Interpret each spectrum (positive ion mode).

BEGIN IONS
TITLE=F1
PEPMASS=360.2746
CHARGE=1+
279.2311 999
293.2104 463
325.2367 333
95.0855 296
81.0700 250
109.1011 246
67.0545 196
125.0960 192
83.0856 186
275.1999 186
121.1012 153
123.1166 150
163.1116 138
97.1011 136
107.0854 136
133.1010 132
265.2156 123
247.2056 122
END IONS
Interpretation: Likely formula C19H34O5 ([M+NH4]+, ion C19H38NO5+). Confidence 0.95. tR 4.2 min.
Annotated peaks: m/z 325.2367 C19H33O4+ loss of H2O + NH3; m/z 293.2104 C18H29O3+ loss of CH9NO2; m/z 279.2311 C18H31O2+ loss of CH7NO3; m/z 275.1999 C18H27O2+ loss of CH11NO3; m/z 265.2156 C17H29O2+ loss of C2H9NO3; m/z 247.2056 C17H27O+; m/z 163.1116 C11H15O+; m/z 133.1010 C10H13+; m/z 125.0960 C8H13O+; m/z 123.1166 C9H15+; m/z 121.1012 C9H13+; m/z 109.1011 C8H13+; m/z 107.0854 C8H11+; m/z 97.1011 C7H13+; m/z 95.0855 C7H11+; m/z 83.0856 C6H11+; m/z 81.0700 C6H9+; m/z 67.0545 C5H7+

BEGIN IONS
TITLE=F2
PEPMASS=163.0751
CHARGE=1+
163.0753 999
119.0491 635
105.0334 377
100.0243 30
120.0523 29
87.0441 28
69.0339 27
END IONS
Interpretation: Composition C10H11O2+; not identified further. Confidence 1.00. tR 4.2 min.
Annotated peaks: m/z 163.0753 precursor; m/z 119.0491 C8H7O+ loss of C2H4O; m/z 105.0334 C7H5O+ loss of C3H6O; m/z 87.0441 C4H7O2+ loss of C6H4; m/z 69.0339 C4H5O+ loss of C6H6O

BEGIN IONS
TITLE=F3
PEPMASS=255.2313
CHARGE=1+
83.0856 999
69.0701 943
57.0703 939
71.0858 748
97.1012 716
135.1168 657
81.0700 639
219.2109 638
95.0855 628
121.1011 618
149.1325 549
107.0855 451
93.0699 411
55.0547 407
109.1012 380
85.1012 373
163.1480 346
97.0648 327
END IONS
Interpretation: Composition C16H31O2+; not identified further. Class: Fatty Acyls. Confidence 1.00. tR 4.2 min.
Annotated peaks: m/z 219.2109 C16H27+ loss of 2 H2O; m/z 135.1168 C10H15+; m/z 121.1011 C9H13+; m/z 109.1012 C8H13+; m/z 107.0855 C8H11+; m/z 97.1012 C7H13+; m/z 97.0648 C6H9O+; m/z 95.0855 C7H11+; m/z 93.0699 C7H9+; m/z 85.1012 C6H13+; m/z 83.0856 C6H11+; m/z 81.0700 C6H9+; m/z 71.0858 C5H11+; m/z 69.0701 C5H9+; m/z 57.0703 C4H9+; m/z 55.0547 C4H7+

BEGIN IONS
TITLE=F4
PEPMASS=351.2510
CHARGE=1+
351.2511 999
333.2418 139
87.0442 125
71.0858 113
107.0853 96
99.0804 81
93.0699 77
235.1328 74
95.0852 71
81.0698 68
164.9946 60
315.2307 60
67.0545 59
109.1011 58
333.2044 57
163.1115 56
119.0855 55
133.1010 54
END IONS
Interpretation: Ion formula probably C21H35O4+. Confidence 0.82. tR 4.2 min.
Annotated peaks: m/z 351.2511 precursor; m/z 333.2418 C21H33O3+ loss of H2O; m/z 315.2307 C21H31O2+ loss of 2 H2O; m/z 235.1328 C14H19O3+; m/z 163.1115 C11H15O+; m/z 133.1010 C10H13+; m/z 119.0855 C9H11+; m/z 109.1011 C8H13+; m/z 107.0853 C8H11+; m/z 99.0804 C6H11O+; m/z 95.0852 C7H11+; m/z 93.0699 C7H9+; m/z 87.0442 C4H7O2+; m/z 81.0698 C6H9+; m/z 71.0858 C5H11+; m/z 67.0545 C5H7+

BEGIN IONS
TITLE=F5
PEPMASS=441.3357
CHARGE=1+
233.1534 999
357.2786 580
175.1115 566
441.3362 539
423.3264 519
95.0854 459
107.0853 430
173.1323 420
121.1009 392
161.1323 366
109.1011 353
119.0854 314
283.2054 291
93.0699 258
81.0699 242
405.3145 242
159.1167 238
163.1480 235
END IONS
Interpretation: Composition C29H45O3+; not identified further. Confidence 1.00. tR 4.0 min.
Annotated peaks: m/z 441.3362 precursor; m/z 423.3264 C29H43O2+ loss of H2O; m/z 405.3145 C29H41O+ loss of 2 H2O; m/z 357.2786 C24H37O2+ loss of C5H8O; m/z 283.2054 C20H27O+; m/z 233.1534 C15H21O2+; m/z 175.1115 C12H15O+; m/z 173.1323 C13H17+; m/z 163.1480 C12H19+; m/z 161.1323 C12H17+; m/z 159.1167 C12H15+; m/z 121.1009 C9H13+; m/z 119.0854 C9H11+; m/z 109.1011 C8H13+; m/z 107.0853 C8H11+; m/z 95.0854 C7H11+; m/z 93.0699 C7H9+; m/z 81.0699 C6H9+

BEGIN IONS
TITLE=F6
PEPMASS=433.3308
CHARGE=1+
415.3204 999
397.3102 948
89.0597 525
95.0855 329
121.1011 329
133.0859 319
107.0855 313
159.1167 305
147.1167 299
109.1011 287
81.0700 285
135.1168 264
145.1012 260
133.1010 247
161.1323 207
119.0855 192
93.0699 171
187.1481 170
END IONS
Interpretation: Composition C27H45O4+; not identified further. Class: Steroids and steroid derivatives. Confidence 0.99. tR 4.3 min.
Annotated peaks: m/z 415.3204 C27H43O3+ loss of H2O; m/z 397.3102 C27H41O2+ loss of 2 H2O; m/z 187.1481 C14H19+; m/z 161.1323 C12H17+; m/z 159.1167 C12H15+; m/z 147.1167 C11H15+; m/z 145.1012 C11H13+; m/z 135.1168 C10H15+; m/z 133.1010 C10H13+; m/z 121.1011 C9H13+; m/z 119.0855 C9H11+; m/z 109.1011 C8H13+; m/z 107.0855 C8H11+; m/z 95.0855 C7H11+; m/z 93.0699 C7H9+; m/z 81.0700 C6H9+

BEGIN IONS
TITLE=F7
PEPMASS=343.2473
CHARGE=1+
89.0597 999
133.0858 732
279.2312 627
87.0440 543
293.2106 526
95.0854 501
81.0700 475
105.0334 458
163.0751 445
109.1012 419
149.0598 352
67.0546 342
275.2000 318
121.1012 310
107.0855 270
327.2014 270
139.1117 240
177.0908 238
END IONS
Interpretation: Likely formula C19H34O5 ([M+H]+, ion C19H35O5+). Confidence 0.96. tR 4.2 min.
Annotated peaks: m/z 293.2106 C18H29O3+ loss of CH6O2; m/z 279.2312 C18H31O2+ loss of CH2O2 + H2O; m/z 275.2000 C18H27O2+ loss of CH8O3; m/z 177.0908 C11H13O2+; m/z 163.0751 C10H11O2+; m/z 149.0598 C9H9O2+; m/z 139.1117 C9H15O+; m/z 121.1012 C9H13+; m/z 109.1012 C8H13+; m/z 107.0855 C8H11+; m/z 105.0334 C7H5O+; m/z 95.0854 C7H11+; m/z 87.0440 C4H7O2+; m/z 81.0700 C6H9+; m/z 67.0546 C5H7+

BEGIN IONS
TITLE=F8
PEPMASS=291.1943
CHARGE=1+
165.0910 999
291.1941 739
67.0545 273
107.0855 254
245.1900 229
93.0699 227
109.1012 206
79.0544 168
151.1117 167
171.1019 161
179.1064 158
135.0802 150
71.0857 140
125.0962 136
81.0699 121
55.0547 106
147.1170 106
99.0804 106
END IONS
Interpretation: Composition C18H27O3+; not identified further. Confidence 0.98. tR 4.3 min.
Annotated peaks: m/z 291.1941 precursor; m/z 245.1900 C17H25O+ loss of CH2O2; m/z 179.1064 C11H15O2+; m/z 171.1019 C9H15O3+; m/z 165.0910 C10H13O2+; m/z 151.1117 C10H15O+; m/z 147.1170 C11H15+; m/z 135.0802 C9H11O+; m/z 125.0962 C8H13O+; m/z 109.1012 C8H13+; m/z 107.0855 C8H11+; m/z 99.0804 C6H11O+; m/z 93.0699 C7H9+; m/z 81.0699 C6H9+; m/z 79.0544 C6H7+; m/z 71.0857 C5H11+; m/z 67.0545 C5H7+; m/z 55.0547 C4H7+

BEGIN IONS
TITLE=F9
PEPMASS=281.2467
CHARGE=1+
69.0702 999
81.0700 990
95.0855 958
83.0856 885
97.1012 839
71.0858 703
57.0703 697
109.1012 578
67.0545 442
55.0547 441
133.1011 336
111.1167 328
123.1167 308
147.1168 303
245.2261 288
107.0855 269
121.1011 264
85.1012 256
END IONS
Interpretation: Composition C18H33O2+; not identified further. Class: Fatty Acyls. Confidence 1.00. tR 4.1 min.
Annotated peaks: m/z 245.2261 C18H29+ loss of 2 H2O; m/z 147.1168 C11H15+; m/z 133.1011 C10H13+; m/z 123.1167 C9H15+; m/z 121.1011 C9H13+; m/z 111.1167 C8H15+; m/z 109.1012 C8H13+; m/z 107.0855 C8H11+; m/z 97.1012 C7H13+; m/z 95.0855 C7H11+; m/z 85.1012 C6H13+; m/z 83.0856 C6H11+; m/z 81.0700 C6H9+; m/z 71.0858 C5H11+; m/z 69.0702 C5H9+; m/z 67.0545 C5H7+; m/z 57.0703 C4H9+; m/z 55.0547 C4H7+

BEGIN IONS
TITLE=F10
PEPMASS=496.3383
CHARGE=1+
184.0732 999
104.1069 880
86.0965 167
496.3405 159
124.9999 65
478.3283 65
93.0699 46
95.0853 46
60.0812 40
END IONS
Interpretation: Fragments are those of a lysophosphatidylcholine. Mass fits LPC 16:0, C24H50NO7P, as [M+H]+. The spectrum gives chain length, not branching or attachment site. tR 4.3 min.
Annotated peaks: m/z 496.3405 precursor; m/z 478.3283 C24H49NO6P+ loss of H2O; m/z 184.0732 C5H15NO4P+; m/z 124.9999 C2H6O4P+; m/z 104.1069 C5H14NO+; m/z 95.0853 C7H11+; m/z 93.0699 C7H9+; m/z 86.0965 C5H12N+; m/z 60.0812 C3H10N+

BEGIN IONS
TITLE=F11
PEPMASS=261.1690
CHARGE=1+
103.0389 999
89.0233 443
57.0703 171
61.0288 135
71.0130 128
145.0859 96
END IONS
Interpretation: Likely formula C13H24O5 ([M+H]+, ion C13H25O5+). Confidence 0.83. tR 4.2 min.
Annotated peaks: m/z 145.0859 C7H13O3+; m/z 103.0389 C4H7O3+; m/z 89.0233 C3H5O3+; m/z 71.0130 C3H3O2+; m/z 61.0288 C2H5O2+; m/z 57.0703 C4H9+

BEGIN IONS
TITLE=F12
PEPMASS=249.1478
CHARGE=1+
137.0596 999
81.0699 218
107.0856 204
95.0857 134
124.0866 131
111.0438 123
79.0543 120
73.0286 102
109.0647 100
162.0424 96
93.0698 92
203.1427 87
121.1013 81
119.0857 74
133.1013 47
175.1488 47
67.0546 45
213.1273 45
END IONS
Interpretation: Composition C15H21O3+; not identified further. Confidence 1.00. tR 4.2 min.
Annotated peaks: m/z 213.1273 C15H17O+ loss of 2 H2O; m/z 203.1427 C14H19O+ loss of CH2O2; m/z 175.1488 C13H19+ loss of C2H2O3; m/z 137.0596 C8H9O2+; m/z 133.1013 C10H13+; m/z 121.1013 C9H13+; m/z 119.0857 C9H11+; m/z 111.0438 C6H7O2+; m/z 109.0647 C7H9O+; m/z 107.0856 C8H11+; m/z 95.0857 C7H11+; m/z 93.0698 C7H9+; m/z 81.0699 C6H9+; m/z 79.0543 C6H7+; m/z 73.0286 C3H5O2+; m/z 67.0546 C5H7+

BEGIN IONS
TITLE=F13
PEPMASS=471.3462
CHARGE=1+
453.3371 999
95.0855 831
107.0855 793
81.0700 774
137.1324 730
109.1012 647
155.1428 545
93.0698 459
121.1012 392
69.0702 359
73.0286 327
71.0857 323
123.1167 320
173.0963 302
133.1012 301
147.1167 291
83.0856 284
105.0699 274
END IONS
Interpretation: Likely formula C30H46O4 ([M+H]+, ion C30H47O4+). Confidence 0.81. tR 4.1 min.
Candidates for C30H46O4 [M+H]+, with the chance of each: CC(C)C(=O)CCC(C)C1CCC2(C)C3=C(C(=O)CC12C)C1(C)CCC(O)C(C)(C)C1CC3=O, p=0.11; 11-Keto-beta-boswellic acid, CC1CCC2(C)CCC3(C)C(=CC(=O)C4C5(C)CCC(O)C(C)(C(=O)O)C5CCC43C)C2C1C, p=0.04; something else, p=0.85
Annotated peaks: m/z 453.3371 C30H45O3+ loss of H2O; m/z 173.0963 C12H13O+; m/z 155.1428 C10H19O+; m/z 147.1167 C11H15+; m/z 137.1324 C10H17+; m/z 133.1012 C10H13+; m/z 123.1167 C9H15+; m/z 121.1012 C9H13+; m/z 109.1012 C8H13+; m/z 107.0855 C8H11+; m/z 105.0699 C8H9+; m/z 95.0855 C7H11+; m/z 93.0698 C7H9+; m/z 83.0856 C6H11+; m/z 81.0700 C6H9+; m/z 73.0286 C3H5O2+; m/z 71.0857 C5H11+; m/z 69.0702 C5H9+

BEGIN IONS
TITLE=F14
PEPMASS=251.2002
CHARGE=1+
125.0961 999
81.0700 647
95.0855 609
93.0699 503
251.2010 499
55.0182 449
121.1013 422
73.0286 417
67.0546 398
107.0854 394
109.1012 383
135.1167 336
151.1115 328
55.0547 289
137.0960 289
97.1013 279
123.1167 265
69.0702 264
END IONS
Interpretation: Composition C16H27O2+; not identified further. Confidence 1.00. tR 4.3 min.
Annotated peaks: m/z 251.2010 precursor; m/z 151.1115 C10H15O+; m/z 137.0960 C9H13O+; m/z 135.1167 C10H15+; m/z 125.0961 C8H13O+; m/z 123.1167 C9H15+; m/z 121.1013 C9H13+; m/z 109.1012 C8H13+; m/z 107.0854 C8H11+; m/z 97.1013 C7H13+; m/z 95.0855 C7H11+; m/z 93.0699 C7H9+; m/z 81.0700 C6H9+; m/z 73.0286 C3H5O2+; m/z 69.0702 C5H9+; m/z 67.0546 C5H7+; m/z 55.0547 C4H7+; m/z 55.0182 C3H3O+

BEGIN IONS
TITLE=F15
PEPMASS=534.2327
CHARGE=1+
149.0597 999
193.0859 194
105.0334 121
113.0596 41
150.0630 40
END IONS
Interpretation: Likely formula C27H32O10 ([M+NH4]+, ion C27H36NO10+). Confidence 0.97. tR 4.3 min.
Candidates for C27H32O10 [M+NH4]+, with the chance of each: O=C(CCCC(=O)OCCOCCOC(=O)c1ccccc1)OCCOCCOC(=O)c1ccccc1 (in silico), p=0.20; something else, p=0.80
Annotated peaks: m/z 193.0859 C11H13O3+; m/z 149.0597 C9H9O2+; m/z 113.0596 C6H9O2+; m/z 105.0334 C7H5O+

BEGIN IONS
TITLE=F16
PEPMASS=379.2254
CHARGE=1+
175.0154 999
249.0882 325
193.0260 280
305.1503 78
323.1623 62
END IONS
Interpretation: No annotation. tR 4.2 min.

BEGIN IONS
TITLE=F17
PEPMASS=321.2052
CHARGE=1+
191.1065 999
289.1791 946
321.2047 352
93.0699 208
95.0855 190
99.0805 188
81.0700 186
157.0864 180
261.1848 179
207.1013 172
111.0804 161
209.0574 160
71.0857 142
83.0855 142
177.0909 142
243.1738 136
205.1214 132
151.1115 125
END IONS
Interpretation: Composition C19H29O4+; not identified further. Confidence 0.99. tR 4.1 min.
Annotated peaks: m/z 321.2047 precursor; m/z 289.1791 C18H25O3+ loss of CH4O; m/z 261.1848 C17H25O2+ loss of C2H4O2; m/z 243.1738 C17H23O+ loss of C2H6O3; m/z 207.1013 C12H15O3+; m/z 205.1214 C13H17O2+; m/z 191.1065 C12H15O2+; m/z 177.0909 C11H13O2+; m/z 157.0864 C8H13O3+; m/z 151.1115 C10H15O+; m/z 111.0804 C7H11O+; m/z 99.0805 C6H11O+; m/z 95.0855 C7H11+; m/z 93.0699 C7H9+; m/z 83.0855 C6H11+; m/z 81.0700 C6H9+; m/z 71.0857 C5H11+

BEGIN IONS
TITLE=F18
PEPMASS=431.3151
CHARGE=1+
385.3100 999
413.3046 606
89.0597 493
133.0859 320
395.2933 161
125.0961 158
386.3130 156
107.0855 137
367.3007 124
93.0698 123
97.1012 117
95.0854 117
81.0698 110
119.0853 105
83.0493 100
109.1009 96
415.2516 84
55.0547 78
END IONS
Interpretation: Composition C27H43O4+; not identified further. Confidence 1.00. tR 4.1 min.
Annotated peaks: m/z 413.3046 C27H41O3+ loss of H2O; m/z 395.2933 C27H39O2+ loss of 2 H2O; m/z 385.3100 C26H41O2+ loss of CH2O2; m/z 367.3007 C26H39O+ loss of CH2O2 + H2O; m/z 125.0961 C8H13O+; m/z 119.0853 C9H11+; m/z 109.1009 C8H13+; m/z 107.0855 C8H11+; m/z 97.1012 C7H13+; m/z 95.0854 C7H11+; m/z 93.0698 C7H9+; m/z 83.0493 C5H7O+; m/z 81.0698 C6H9+; m/z 55.0547 C4H7+

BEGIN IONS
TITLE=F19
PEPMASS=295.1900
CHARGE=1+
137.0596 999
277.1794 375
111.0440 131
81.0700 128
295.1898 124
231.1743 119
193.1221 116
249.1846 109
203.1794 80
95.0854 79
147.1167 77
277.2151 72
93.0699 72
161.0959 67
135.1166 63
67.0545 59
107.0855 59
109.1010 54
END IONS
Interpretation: Likely formula C17H26O4 ([M+H]+, ion C17H27O4+). Confidence 0.83. tR 4.0 min.
Annotated peaks: m/z 295.1898 precursor; m/z 277.1794 C17H25O3+ loss of H2O; m/z 249.1846 C16H25O2+ loss of CH2O2; m/z 231.1743 C16H23O+ loss of CH2O2 + H2O; m/z 203.1794 C15H23+ loss of C2H4O4; m/z 193.1221 C12H17O2+; m/z 161.0959 C11H13O+; m/z 147.1167 C11H15+; m/z 137.0596 C8H9O2+; m/z 135.1166 C10H15+; m/z 111.0440 C6H7O2+; m/z 109.1010 C8H13+; m/z 107.0855 C8H11+; m/z 95.0854 C7H11+; m/z 93.0699 C7H9+; m/z 81.0700 C6H9+; m/z 67.0545 C5H7+

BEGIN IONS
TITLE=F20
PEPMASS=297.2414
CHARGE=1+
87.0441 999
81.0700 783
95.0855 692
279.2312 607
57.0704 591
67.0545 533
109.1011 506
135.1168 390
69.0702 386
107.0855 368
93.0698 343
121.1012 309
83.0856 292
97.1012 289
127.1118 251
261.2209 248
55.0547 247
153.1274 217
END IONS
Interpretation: Likely formula C18H32O3 ([M+H]+, ion C18H33O3+). Confidence 0.84. tR 4.1 min.
Annotated peaks: m/z 279.2312 C18H31O2+ loss of H2O; m/z 261.2209 C18H29O+ loss of 2 H2O; m/z 153.1274 C10H17O+; m/z 135.1168 C10H15+; m/z 127.1118 C8H15O+; m/z 121.1012 C9H13+; m/z 109.1011 C8H13+; m/z 107.0855 C8H11+; m/z 97.1012 C7H13+; m/z 95.0855 C7H11+; m/z 93.0698 C7H9+; m/z 87.0441 C4H7O2+; m/z 83.0856 C6H11+; m/z 81.0700 C6H9+; m/z 69.0702 C5H9+; m/z 67.0545 C5H7+; m/z 57.0704 C4H9+; m/z 55.0547 C4H7+

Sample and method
Source given for the study: environmental samples
Acquired on: Q Exactive
Preparation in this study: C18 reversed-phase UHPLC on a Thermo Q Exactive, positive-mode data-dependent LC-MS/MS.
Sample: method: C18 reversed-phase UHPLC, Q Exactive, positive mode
Title: EMP 500 Metabolomics
MassIVE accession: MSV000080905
